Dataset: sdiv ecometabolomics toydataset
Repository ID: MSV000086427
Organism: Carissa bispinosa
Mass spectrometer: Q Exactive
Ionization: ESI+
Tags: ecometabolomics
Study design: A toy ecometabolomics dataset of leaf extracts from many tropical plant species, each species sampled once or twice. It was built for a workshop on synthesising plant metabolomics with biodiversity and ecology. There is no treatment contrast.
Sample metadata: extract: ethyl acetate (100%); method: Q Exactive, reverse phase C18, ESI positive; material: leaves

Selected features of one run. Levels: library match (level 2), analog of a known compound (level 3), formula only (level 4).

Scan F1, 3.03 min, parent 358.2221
69.0343 [100] "C4H5O+", 95.0133 [5] "C5H3O2+", 95.0859 [9] "C7H11+", 105.0702 [4] "C8H9+", 109.0650 [4] "C7H9O+", 119.0857 [4] "C9H11+", 121.0648 [4] "C8H9O+", 137.0961 [16] "C9H13O+", 151.0754 [24] "C9H11O2+"
Annotation: Likely formula C18H28O6 ([M+NH4]+, ion C18H32NO6+).

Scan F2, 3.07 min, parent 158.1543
57.0709 [13] "C4H9+", 79.0221 [3], 102.0920 [42] "C5H12NO+", 125.0031 [2], 158.1542 [100] "C9H20NO+ precursor"
Annotation: Likely formula C9H19NO ([M+H]+, ion C9H20NO+).

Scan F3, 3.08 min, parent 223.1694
67.0552 [24] "C5H7+", 79.0551 [9] "C6H7+", 81.0707 [100] "C6H9+", 93.0705 [8] "C7H9+", 95.0862 [96] "C7H11+", 107.0860 [9] "C8H11+", 109.1017 [24] "C8H13+", 121.1015 [8] "C9H13+", 131.0857 [5], 163.1482 [4] "C12H19+", 187.1480 [7] "C14H19+", 223.1694 [10] "C14H23O2+ precursor"
Annotation: Ion formula C14H23O2+; adduct and structure open.

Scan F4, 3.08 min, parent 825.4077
97.0657 [2] "C6H9O+", 119.0365 [2] "C5H3N4+", 133.0650 [3] "C9H9O+", 144.0809 [29] "C10H10N+", 167.0712 [4] "C9H11O3+", 209.1081 [9] "C14H13N2+", 222.1126 [4] "C12H16NO3+", 237.1033 [9] "C15H13N2O+", 280.1341 [2] "C18H18NO2+", 281.1646 [20] "C18H21N2O+", 293.1665 [3] "C19H21N2O+", 300.9018 [2], 341.1865 [13] "C20H25N2O3+", 349.7438 [2], 496.2622 [4] "C31H34N3O3+", 556.2790 [26] "C30H40N2O8+•", 765.3883 [4] "C44H53N4O8+", 825.4069 [100] "C46H57N4O10+ precursor"
Annotation: [M+H]+ of C46H56N4O10: CCC(=O)CC1CN(C=O)CCc2c([nH]c3ccccc23)C(C(=O)OC)(c2cc3c(cc2OC)N(C)C2C(O)(C(=O)OC)C(OC(C)=O)C4(CC)C=CCN5CCC32C54)C1, or an isomer much like it.
Ranked candidates for C46H56N4O10 [M+H]+: CCC(=O)CC1CN(C=O)CCc2c([nH]c3ccccc23)C(C(=O)OC)(c2cc3c(cc2OC)N(C)C2C(O)(C(=O)OC)C(OC(C)=O)C4(CC)C=CCN5CCC32C54)C1: 0.39; Vincristine, CCC1(O)CC2CN(CCc3c([nH]c4ccccc34)C(C(=O)OC)(c3cc4c(cc3OC)N(C=O)C3C(O)(C(=O)OC)C(OC(C)=O)C5(CC)C=CCN6CCC43C65)C2)C1: 0.15; CCC12C[N+]3([O-])CCc4c([nH]c5ccccc45)C(OC(C)=O)(c4cc5c(cc4OC)N(C)C4C(O)(C(=O)OC)C(OC(C)=O)C6(CC)C=CCN7CCC54C76)CC(C3)C1O2: 0.06; other: 0.40

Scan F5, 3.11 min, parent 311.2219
55.0551 [20] "C4H7+", 67.0552 [36] "C5H7+", 71.0864 [28] "C5H11+", 81.0706 [25] "C6H9+", 83.0865 [24] "C6H11+", 93.0705 [25] "C7H9+", 95.0497 [26] "C6H7O+", 95.0862 [25] "C7H11+", 97.1018 [22] "C7H13+", 99.0813 [25] "C6H11O+", 107.0859 [20] "C8H11+", 109.1017 [26] "C8H13+", 125.0962 [26] "C8H13O+", 139.1116 [22] "C9H15O+", 163.1115 [20] "C11H15O+", 275.2022 [30] "C18H27O2+", 293.2110 [100] "C18H29O3+", 311.2214 [36] "C18H31O4+ precursor"
Annotation: Ion formula C18H31O4+; adduct and structure open.

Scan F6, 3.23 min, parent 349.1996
203.1411 [6] "C12H20NaO+", 207.0995 [100] "C10H16NaO3+", 208.1072 [8], 261.1465 [16] "C14H22NaO3+", 262.1550 [26], 303.1571 [5] "C16H24NaO4+", 349.1988 [79] "C18H30NaO5+ precursor"
Annotation: Likely formula C18H30O5 ([M+Na]+, ion C18H30NaO5+).

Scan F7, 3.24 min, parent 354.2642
79.0549 [8] "C6H7+", 81.0705 [16] "C6H9+", 83.0863 [16] "C6H11+", 91.0546 [9] "C7H7+", 93.0706 [8] "C7H9+", 97.1017 [28] "C7H13+", 107.0860 [9] "C8H11+", 109.0651 [7] "C7H9O+", 119.0860 [18] "C9H11+", 125.0962 [24] "C8H13O+", 131.0856 [15] "C10H11+", 145.1014 [25] "C11H13+", 147.0803 [15] "C10H11O+", 189.1122 [31] "C9H17O4+", 223.1333 [61] "C13H19O3+", 259.1713 [6] "C17H23O2+", 273.1847 [55] "C18H25O2+", 291.1953 [100] "C18H27O3+"
Annotation: Ion formula C20H36NO4+; adduct and structure open.

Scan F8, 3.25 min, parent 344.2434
55.0550 [43] "C4H7+", 57.0344 [62] "C3H5O+", 67.0551 [55] "C5H7+", 69.0706 [34] "C5H9+", 79.0549 [83] "C6H7+", 81.0706 [100] "C6H9+", 83.0498 [56] "C5H7O+", 91.0548 [66] "C7H7+", 93.0703 [91] "C7H9+", 95.0863 [51] "C7H11+", 105.0703 [41] "C8H9+", 107.0858 [52] "C8H11+", 109.1014 [34] "C8H13+", 119.0855 [44] "C9H11+", 121.1010 [73] "C9H13+", 131.0856 [31] "C10H11+", 147.1171 [29] "C11H15+", 167.1068 [44] "C10H15O2+"
Annotation: Likely formula C18H30O5 ([M+NH4]+, ion C18H34NO5+).

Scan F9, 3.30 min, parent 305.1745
67.0553 [71] "C5H7+", 69.0346 [41] "C4H5O+", 79.0552 [31] "C6H7+", 81.0707 [28] "C6H9+", 93.0706 [63] "C7H9+", 95.0499 [100] "C6H7O+", 95.0863 [87] "C7H11+", 109.1017 [33] "C8H13+", 113.0603 [85] "C6H9O2+", 114.0636 [60], 119.0860 [44] "C9H11+", 121.0655 [39] "C8H9O+", 123.0810 [23] "C8H11O+", 131.0859 [24] "C10H11+", 137.0964 [68] "C9H13O+", 259.1702 [26] "C17H23O2+", 287.1649 [60] "C18H23O3+", 305.1749 [53] "C18H25O4+ precursor"
Annotation: Ion formula C18H25O4+; adduct and structure open.

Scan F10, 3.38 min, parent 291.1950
67.0551 [33] "C5H7+", 79.0549 [36] "C6H7+", 81.0706 [46] "C6H9+", 91.0548 [35] "C7H7+", 93.0704 [38] "C7H9+", 95.0497 [24] "C6H7O+", 95.0861 [28] "C7H11+", 105.0703 [36] "C8H9+", 107.0495 [26] "C7H7O+", 107.0861 [29] "C8H11+", 117.0702 [27] "C9H9+", 119.0858 [44] "C9H11+", 131.0858 [28] "C10H11+", 135.0806 [28] "C9H11O+", 145.1013 [28] "C11H13+", 149.0962 [25] "C10H13O+", 273.1847 [79] "C18H25O2+", 291.1953 [100] "C18H27O3+ precursor"
Annotation: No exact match. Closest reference: FA 18:4;O ([M+H]+ 293.2111), shifted by -2.0157 (-H2). 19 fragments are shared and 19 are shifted. Ion C18H27O3+, neutral C18H26O3. Likely change: two fewer hydrogens (one more ring or double bond). The link is tentative.

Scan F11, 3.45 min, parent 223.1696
67.0552 [28] "C5H7+", 79.0550 [8] "C6H7+", 81.0344 [8] "C5H5O+", 81.0707 [91] "C6H9+", 93.0706 [11] "C7H9+", 95.0862 [100] "C7H11+", 107.0859 [9] "C8H11+", 109.1016 [25] "C8H13+", 121.1015 [10] "C9H13+", 131.0856 [7], 145.1013 [5] "C11H13+", 163.1482 [5] "C12H19+", 187.1486 [7] "C14H19+", 223.1691 [11] "C14H23O2+ precursor"
Annotation: Ion formula C14H23O2+; adduct and structure open.

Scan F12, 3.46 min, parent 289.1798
55.0550 [7] "C4H7+", 57.0345 [15] "C3H5O+", 67.0550 [8] "C5H7+", 79.0550 [10] "C6H7+", 81.0705 [8] "C6H9+", 91.0547 [7] "C7H7+", 93.0704 [6] "C7H9+", 105.0702 [7] "C8H9+", 106.0866 [9], 107.0499 [7] "C7H7O+", 119.0860 [10] "C9H11+", 121.0652 [6] "C8H9O+", 135.0807 [11] "C9H11O+", 147.0803 [7] "C10H11O+", 159.0807 [28] "C11H11O+", 233.1540 [10] "C15H21O2+", 271.1695 [23] "C18H23O2+", 289.1800 [100] "C18H25O3+ precursor"
Annotation: Ion formula C18H25O3+; adduct and structure open.

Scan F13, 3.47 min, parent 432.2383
69.0344 [8] "C4H5O+", 93.0705 [5] "C7H9+", 105.0704 [100] "C8H9+", 121.0651 [29] "C8H9O+", 267.1228 [6] "C14H19O5+", 387.1805 [20] "C22H27O6+", 432.2382 [6] "C24H34NO6+ precursor"
Annotation: Ion formula probably C24H34NO6+.

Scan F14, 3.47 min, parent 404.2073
69.0345 [14] "C4H5O+", 83.0500 [5] "C5H7O+", 93.0705 [12] "C7H9+", 105.0705 [100] "C8H9+", 111.0446 [5] "C6H7O2+", 121.0653 [45] "C8H9O+", 129.0549 [6] "C6H9O3+", 147.0656 [5] "C6H11O4+", 267.1235 [6] "C14H19O5+", 387.1808 [10] "C22H27O6+"
Annotation: Likely formula C22H26O6 ([M+NH4]+, ion C22H30NO6+).
Ranked candidates for C22H26O6 [M+NH4]+: Cc1ccc(C2OC3COC(c4ccc(C)cc4)OC3C(C(O)CO)O2)cc1: 0.47; Cc1ccc(C2OCC(C(O)C(O)C3COC(c4ccc(C)cc4)O3)O2)cc1: 0.09; Cc1ccccc1C1OC2COC(c3ccccc3C)OC2C(C(O)CO)O1: 0.04; Cc1ccc(C2OCC(C3OC(c4ccc(C)cc4)OC3C(O)CO)O2)cc1: 0.03; other: 0.37

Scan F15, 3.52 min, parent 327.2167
55.0188 [38] "C3H3O+", 55.0552 [16] "C4H7+", 67.0552 [24] "C5H7+", 71.0863 [20] "C5H11+", 81.0706 [17] "C6H9+", 83.0864 [21] "C6H11+", 93.0705 [27] "C7H9+", 95.0862 [44] "C7H11+", 99.0808 [19] "C6H11O+", 109.1014 [23] "C8H13+", 111.0810 [54] "C7H11O+", 119.0859 [31] "C9H11+", 137.0964 [34] "C9H13O+", 165.0912 [19] "C10H13O2+", 263.2011 [21] "C17H27O2+", 273.1844 [21], 291.1955 [100] "C18H27O3+", 309.2063 [28] "C18H29O4+"
Annotation: Ion formula C18H31O5+; adduct and structure open.

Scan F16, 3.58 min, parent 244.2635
57.0708 [19] "C4H9+", 62.0610 [28] "C2H8NO+", 71.0863 [15] "C5H11+", 85.1018 [6] "C6H13+", 244.2634 [100] "C15H34NO+ precursor"
Annotation: Likely formula C15H33NO ([M+H]+, ion C15H34NO+).
Ranked candidates for C15H33NO [M+H]+: 2-(tridecan-2-ylamino)ethanol, CCCCCCCCCCCC(C)NCCO: 0.16; other: 0.84

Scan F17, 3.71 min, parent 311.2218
55.0550 [15] "C4H7+", 67.0551 [27] "C5H7+", 79.0547 [21] "C6H7+", 81.0705 [24] "C6H9+", 83.0860 [15] "C6H11+", 93.0703 [24] "C7H9+", 95.0496 [36] "C6H7O+", 95.0861 [36] "C7H11+", 109.1016 [20] "C8H13+", 111.0442 [25] "C6H7O2+", 119.0857 [18] "C9H11+", 133.1010 [15] "C10H13+", 149.0958 [16] "C10H13O+", 155.1064 [15] "C9H15O2+", 163.1113 [21], 223.1320 [22], 275.2003 [31], 293.2108 [100] "C18H29O3+"
Annotation: Ion formula C18H31O4+; adduct and structure open.

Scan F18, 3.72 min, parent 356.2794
55.0187 [21] "C3H3O+", 67.0549 [5] "C5H7+", 83.0861 [8] "C6H11+", 93.0704 [4] "C7H9+", 95.0861 [22] "C7H11+", 109.1017 [8] "C8H13+", 111.0809 [100] "C7H11O+", 119.0859 [19] "C9H11+", 137.0961 [34] "C9H13O+", 149.0964 [4] "C10H13O+", 155.1065 [14] "C9H15O2+", 163.1122 [8] "C11H15O+", 165.0913 [13] "C10H13O2+", 165.1276 [5] "C11H17O+", 183.1012 [5], 201.1124 [7] "C10H17O4+", 275.1998 [26], 293.2110 [82] "C18H29O3+"
Annotation: Ion formula C20H38NO4+; adduct and structure open.

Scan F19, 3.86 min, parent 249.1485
81.0704 [5] "C6H9+", 93.0702 [5] "C7H9+", 95.0862 [10] "C7H11+", 113.0236 [12] "C5H5O3+", 121.1015 [20] "C9H13+", 123.0806 [6] "C8H11O+", 137.0598 [5] "C8H9O2+", 137.1323 [5] "C10H17+", 151.0752 [7] "C9H11O2+", 161.0598 [8] "C10H9O2+", 162.0673 [5], 175.0751 [13] "C11H11O2+", 179.0702 [48] "C10H11O3+", 193.0856 [5] "C11H13O3+", 203.1434 [5] "C14H19O+", 213.1271 [6], 231.1380 [100] "C15H19O2+", 249.1483 [76] "C15H21O3+ precursor"
Annotation: Likely formula C15H20O3 ([M+H]+, ion C15H21O3+).

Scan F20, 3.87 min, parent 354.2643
55.0550 [5] "C4H7+", 67.0551 [5] "C5H7+", 71.0862 [15] "C5H11+", 79.0549 [6] "C6H7+", 81.0705 [6] "C6H9+", 93.0707 [16] "C7H9+", 95.0864 [6] "C7H11+", 99.0809 [7] "C6H11O+", 109.1019 [6] "C8H13+", 111.0809 [8] "C7H11O+", 137.0967 [5] "C9H13O+", 147.1173 [7] "C11H15+", 163.1124 [5] "C11H15O+", 245.1906 [7] "C17H25O+", 263.2003 [18], 273.1851 [7] "C18H25O2+", 291.1955 [100] "C18H27O3+", 309.2067 [23] "C18H29O4+"
Annotation: Ion formula C20H36NO4+; adduct and structure open.

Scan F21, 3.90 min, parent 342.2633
95.0862 [5] "C7H11+", 135.1178 [4] "C10H15+", 233.1904 [6] "C16H25O+", 251.2009 [24] "C16H27O2+", 279.1957 [100] "C17H27O3+", 297.2062 [52] "C17H29O4+", 342.2650 [4] "C19H36NO4+ precursor"
Annotation: Ion formula C19H36NO4+; adduct and structure open.

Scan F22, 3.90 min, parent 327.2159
55.0187 [11] "C3H3O+", 55.0552 [10] "C4H7+", 67.0550 [22] "C5H7+", 71.0864 [12] "C5H11+", 79.0550 [11] "C6H7+", 81.0706 [31] "C6H9+", 83.0500 [57] "C5H7O+", 83.0862 [12] "C6H11+", 91.0550 [18] "C7H7+", 95.0498 [10] "C6H7O+", 95.0860 [38] "C7H11+", 97.0289 [100] "C5H5O2+", 109.0654 [10] "C7H9O+", 119.0857 [11] "C9H11+", 139.1118 [30] "C9H15O+", 165.1279 [36] "C11H17O+", 193.1225 [30] "C12H17O2+", 211.1334 [29] "C12H19O3+"
Annotation: Ion formula C18H31O5+; adduct and structure open.

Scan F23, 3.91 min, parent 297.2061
67.0551 [27] "C5H7+", 69.0709 [39] "C5H9+", 81.0706 [40] "C6H9+", 93.0706 [21] "C7H9+", 95.0863 [40] "C7H11+", 107.0864 [23] "C8H11+", 109.1015 [21] "C8H13+", 111.0446 [32] "C6H7O2+", 121.1018 [30] "C9H13+", 123.1172 [18] "C9H15+", 125.0597 [20] "C7H9O2+", 135.1166 [18] "C10H15+", 177.1275 [19] "C12H17O+", 233.1902 [38] "C16H25O+", 251.2011 [61] "C16H27O2+", 279.1959 [100] "C17H27O3+", 279.2309 [18], 297.2049 [22] "C17H29O4+ precursor"
Annotation: Ion formula C17H29O4+; adduct and structure open.

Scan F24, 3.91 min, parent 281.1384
57.0345 [14] "C3H5O+", 61.0294 [10] "C2H5O2+", 69.0344 [46] "C4H5O+", 81.0342 [7] "C5H5O+", 83.0500 [11] "C5H7O+", 85.0293 [12] "C4H5O2+", 91.0398 [8] "C3H7O3+", 99.0445 [4] "C5H7O2+", 107.0861 [72] "C8H11+", 111.0447 [8] "C6H7O2+", 119.0860 [8] "C9H11+", 129.0549 [10] "C6H9O3+", 135.0807 [100] "C9H11O+", 147.0654 [8] "C6H11O4+"
Annotation: Ion formula C15H21O5+; adduct and structure open.
Ranked candidates for C15H22O6 [M+H-H2O]+: Cc1ccc(C2OC(CO)C(O)C(C(O)CO)O2)cc1C: 0.27; Cc1ccc(C2OCC(O)C(C(O)C(O)CO)O2)cc1C: 0.09; Cc1ccc(C2OCC(O)C(C(O)C(O)CO)O2)c(C)c1: 0.07; other: 0.57

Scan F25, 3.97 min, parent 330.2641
55.0552 [26] "C4H7+", 67.0553 [100] "C5H7+", 69.0709 [44] "C5H9+", 79.0550 [42] "C6H7+", 81.0707 [100] "C6H9+", 83.0863 [26] "C6H11+", 91.0549 [33] "C7H7+", 93.0706 [72] "C7H9+", 95.0863 [57] "C7H11+", 107.0864 [38] "C8H11+", 109.1019 [46] "C8H13+", 119.0862 [29] "C9H11+", 121.1017 [36] "C9H13+", 139.1119 [31] "C9H15O+", 155.1072 [30] "C9H15O2+", 173.1175 [47] "C9H17O3+", 277.2171 [70] "C18H29O2+", 295.2272 [60] "C18H31O3+"
Annotation: Likely formula C18H32O4 ([M+NH4]+, ion C18H36NO4+).

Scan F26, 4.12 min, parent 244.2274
57.0709 [14] "C4H9+", 62.0610 [100] "C2H8NO+", 71.0864 [12] "C5H11+", 95.0861 [8] "C7H11+", 109.1016 [6] "C8H13+", 227.2007 [15] "C14H27O2+", 244.2285 [11] "C14H30NO2+ precursor"
Annotation: [M+H]+ of N-lauroylethanolamine (C14H29NO2); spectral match. CCCCCCCCCCCC(=O)NCCO In shorthand, NAE 12:0. Branching and double-bond position are not determined by this spectrum. (Organonitrogen compounds)

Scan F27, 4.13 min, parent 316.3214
57.0709 [9] "C4H9+", 70.0660 [8], 71.0864 [6] "C5H11+", 85.1020 [4] "C6H13+", 88.0765 [20], 97.0655 [16] "C6H9O+", 98.0688 [6], 106.0869 [30], 109.0654 [12], 110.0687 [6], 298.2255 [2], 316.3212 [100] "C19H42NO2+ precursor"
Annotation: Ion formula C19H42NO2+; adduct and structure open.

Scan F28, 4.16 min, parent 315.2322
67.0551 [4] "C5H7+", 69.0706 [5] "C5H9+", 81.0707 [8] "C6H9+", 95.0862 [7] "C7H11+", 97.0654 [90] "C6H9O+", 109.0653 [77] "C7H9O+", 121.1015 [5] "C9H13+", 123.0804 [6] "C8H11O+", 133.1012 [7] "C10H13+", 297.2207 [11], 315.2320 [100] "C21H31O2+ precursor"
Annotation: Neutral formula C21H30O2 ([M+H]+); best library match progesterone, SMILES CC(=O)C1CCC2C3CCC4=CC(=O)CCC4(C)C3CCC12C. Ambiguous: CC(=O)C1CCC2C3CC=C4CC(=O)CCC4(C)C3CCC12C fits too.

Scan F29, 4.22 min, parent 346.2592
55.0552 [44] "C4H7+", 67.0551 [94] "C5H7+", 69.0343 [26] "C4H5O+", 69.0707 [21] "C5H9+", 79.0550 [29] "C6H7+", 81.0341 [22] "C5H5O+", 81.0705 [29] "C6H9+", 83.0499 [41] "C5H7O+", 83.0862 [60] "C6H11+", 91.0548 [12] "C7H7+", 93.0704 [29] "C7H9+", 95.0496 [18] "C6H7O+", 95.0862 [19] "C7H11+", 109.1016 [100] "C8H13+", 139.1118 [97] "C9H15O+", 155.1066 [12] "C9H15O2+", 173.1172 [53] "C9H17O3+", 193.1221 [13]
Annotation: Likely formula C18H32O5 ([M+NH4]+, ion C18H36NO5+).
